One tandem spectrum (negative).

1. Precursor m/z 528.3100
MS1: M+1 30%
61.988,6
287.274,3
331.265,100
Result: [M-H]- of LPE 22:4, C27H48NO7P (rule-based lipid annotation). RT = 4.4 min CE 30.
Annotated peaks: 331.265 C22H35O2-

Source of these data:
Sample origin: Homo sapiens
MS platform: Thermo Q Exactive Orbitrap
Run details: strain: MiaPaCa-2; extract: methanol/MTBE/water lipid extraction (upper MTBE phase); material: pancreatic cancer cells; chromatography: Reversed phase; Cadenza CD-C18 HPLC column (3.0 μm) 2.0 mm i.d. x 150 mm length (Imtakt, CD025)
Dataset: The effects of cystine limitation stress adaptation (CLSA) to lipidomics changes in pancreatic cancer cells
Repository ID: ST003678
